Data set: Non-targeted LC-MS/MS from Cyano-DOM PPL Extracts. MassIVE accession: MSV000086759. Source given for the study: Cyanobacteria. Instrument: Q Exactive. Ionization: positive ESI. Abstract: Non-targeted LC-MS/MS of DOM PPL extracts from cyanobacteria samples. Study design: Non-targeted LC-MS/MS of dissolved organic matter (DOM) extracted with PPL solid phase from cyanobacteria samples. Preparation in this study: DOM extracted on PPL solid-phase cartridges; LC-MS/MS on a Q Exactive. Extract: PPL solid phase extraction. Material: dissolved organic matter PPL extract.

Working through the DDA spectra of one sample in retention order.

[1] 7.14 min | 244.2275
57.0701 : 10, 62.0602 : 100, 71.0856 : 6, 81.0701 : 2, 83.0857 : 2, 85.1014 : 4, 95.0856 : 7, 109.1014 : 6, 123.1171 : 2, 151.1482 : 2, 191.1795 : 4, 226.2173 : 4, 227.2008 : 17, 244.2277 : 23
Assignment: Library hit: N-lauroylethanolamine; C14H29NO2; [M+H]+; CCCCCCCCCCCC(=O)NCCO. Lipid shorthand: NAE 12:0. The spectrum does not place double bonds or branches.
Annotated peaks: 57.0701 C4H9+ | 62.0602 C2H8NO+ | 71.0856 C5H11+ | 81.0701 C6H9+ | 95.0856 C7H11+ | 109.1014 C8H13+ | 226.2173 C14H28NO+ | 227.2008 C14H27O2+ | 244.2277 precursor

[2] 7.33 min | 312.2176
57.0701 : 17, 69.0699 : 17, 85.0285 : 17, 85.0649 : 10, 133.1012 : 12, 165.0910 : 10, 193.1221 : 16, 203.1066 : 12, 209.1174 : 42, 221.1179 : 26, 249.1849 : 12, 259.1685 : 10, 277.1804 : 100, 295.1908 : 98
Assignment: Ion formula C17H30NO4+; adduct and structure open.
Annotated peaks: 57.0701 C4H9+ | 69.0699 C5H9+ | 85.0285 C4H5O2+ | 85.0649 C5H9O+ | 133.1012 C10H13+ | 165.0910 C10H13O2+ | 193.1221 C12H17O2+ | 209.1174 C12H17O3+ | 249.1849 C16H25O2+ | 259.1685 C17H23O2+ | 277.1804 C17H25O3+ | 295.1908 C17H27O4+

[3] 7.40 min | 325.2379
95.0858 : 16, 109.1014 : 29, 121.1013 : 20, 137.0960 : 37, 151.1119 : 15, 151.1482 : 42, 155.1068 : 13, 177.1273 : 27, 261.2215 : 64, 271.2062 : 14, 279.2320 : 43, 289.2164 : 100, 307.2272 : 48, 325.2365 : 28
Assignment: Ion formula C19H33O4+; adduct and structure open.
Annotated peaks: 95.0858 C7H11+ | 109.1014 C8H13+ | 121.1013 C9H13+ | 137.0960 C9H13O+ | 151.1119 C10H15O+ | 151.1482 C11H19+ | 155.1068 C9H15O2+ | 177.1273 C12H17O+ | 261.2215 C18H29O+ | 271.2062 C19H27O+ | 279.2320 C18H31O2+ | 289.2164 C19H29O2+ | 307.2272 C19H31O3+ | 325.2365 precursor

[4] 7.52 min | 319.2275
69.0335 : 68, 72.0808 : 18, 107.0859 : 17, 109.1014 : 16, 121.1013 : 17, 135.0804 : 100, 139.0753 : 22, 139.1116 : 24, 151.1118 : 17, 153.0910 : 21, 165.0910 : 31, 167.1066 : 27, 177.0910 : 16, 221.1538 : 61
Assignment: Ion formula C20H31O3+; adduct and structure open.
Annotated peaks: 69.0335 C4H5O+ | 107.0859 C8H11+ | 109.1014 C8H13+ | 121.1013 C9H13+ | 135.0804 C9H11O+ | 139.0753 C8H11O2+ | 139.1116 C9H15O+ | 151.1118 C10H15O+ | 153.0910 C9H13O2+ | 165.0910 C10H13O2+ | 167.1066 C10H15O2+ | 177.0910 C11H13O2+ | 221.1538 C14H21O2+

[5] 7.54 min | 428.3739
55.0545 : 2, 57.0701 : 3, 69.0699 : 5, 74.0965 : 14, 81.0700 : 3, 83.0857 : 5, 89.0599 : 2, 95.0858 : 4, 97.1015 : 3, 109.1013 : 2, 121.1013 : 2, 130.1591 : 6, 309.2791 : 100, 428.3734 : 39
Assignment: Ion formula C25H50NO4+; adduct and structure open.
Annotated peaks: 69.0699 C5H9+ | 74.0965 C4H12N+ | 83.0857 C6H11+ | 130.1591 C8H20N+ | 309.2791 C20H37O2+ | 428.3734 precursor

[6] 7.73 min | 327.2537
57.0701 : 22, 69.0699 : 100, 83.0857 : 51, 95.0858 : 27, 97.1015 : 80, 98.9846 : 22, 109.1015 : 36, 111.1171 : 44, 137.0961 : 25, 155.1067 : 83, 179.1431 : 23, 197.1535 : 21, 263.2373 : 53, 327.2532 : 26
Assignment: Ion formula C19H35O4+; adduct and structure open.
Annotated peaks: 57.0701 C4H9+ | 69.0699 C5H9+ | 83.0857 C6H11+ | 95.0858 C7H11+ | 97.1015 C7H13+ | 109.1015 C8H13+ | 111.1171 C8H15+ | 137.0961 C9H13O+ | 155.1067 C9H15O2+ | 179.1431 C12H19O+ | 197.1535 C12H21O2+ | 263.2373 C18H31O+ | 327.2532 precursor

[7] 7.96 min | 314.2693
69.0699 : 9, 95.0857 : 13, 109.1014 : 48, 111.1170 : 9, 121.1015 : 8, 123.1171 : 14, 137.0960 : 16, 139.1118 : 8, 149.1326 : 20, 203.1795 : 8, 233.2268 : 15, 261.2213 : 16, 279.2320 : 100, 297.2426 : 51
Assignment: Ion formula C18H36NO3+; adduct and structure open.
Annotated peaks: 69.0699 C5H9+ | 95.0857 C7H11+ | 109.1014 C8H13+ | 111.1170 C8H15+ | 121.1015 C9H13+ | 123.1171 C9H15+ | 137.0960 C9H13O+ | 139.1118 C9H15O+ | 149.1326 C11H17+ | 203.1795 C15H23+ | 233.2268 C17H29+ | 261.2213 C18H29O+ | 279.2320 C18H31O2+ | 297.2426 C18H33O3+

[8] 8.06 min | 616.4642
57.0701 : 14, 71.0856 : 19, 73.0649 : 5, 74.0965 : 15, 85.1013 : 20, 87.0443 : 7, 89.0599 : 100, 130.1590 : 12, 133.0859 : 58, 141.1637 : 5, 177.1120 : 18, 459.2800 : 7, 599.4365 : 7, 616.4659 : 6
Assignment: Ion formula C30H66NO11+; adduct and structure open.
Annotated peaks: 57.0701 C4H9+ | 71.0856 C5H11+ | 73.0649 C4H9O+ | 85.1013 C6H13+ | 87.0443 C4H7O2+ | 89.0599 C4H9O2+ | 133.0859 C6H13O3+ | 141.1637 C10H21+ | 177.1120 C8H17O4+ | 459.2800 C20H43O11+ | 599.4365 C30H63O11+ | 616.4659 precursor

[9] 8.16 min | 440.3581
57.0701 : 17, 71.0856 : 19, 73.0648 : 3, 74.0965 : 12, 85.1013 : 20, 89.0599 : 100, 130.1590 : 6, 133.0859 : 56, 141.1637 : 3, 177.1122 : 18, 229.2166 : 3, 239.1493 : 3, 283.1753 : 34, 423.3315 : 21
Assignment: C22H50NO7+; most likely C22H46O7 as [M+NH4]+. No structure assigned. Class: Organooxygen compounds.
Annotated peaks: 57.0701 C4H9+ | 71.0856 C5H11+ | 85.1013 C6H13+ | 89.0599 C4H9O2+ | 133.0859 C6H13O3+ | 177.1122 C8H17O4+ | 283.1753 C12H27O7+ | 423.3315 C22H47O7+
Candidates for C22H46O7 [M+NH4]+, with the chance of each: CCCCCCCCCCOCCOCCOCCOCCOCCOCCO, p=45% | CC(C)CCCCCCCOCCOCCOCCOCCOCCOCCO, p=6% | other, p=49%
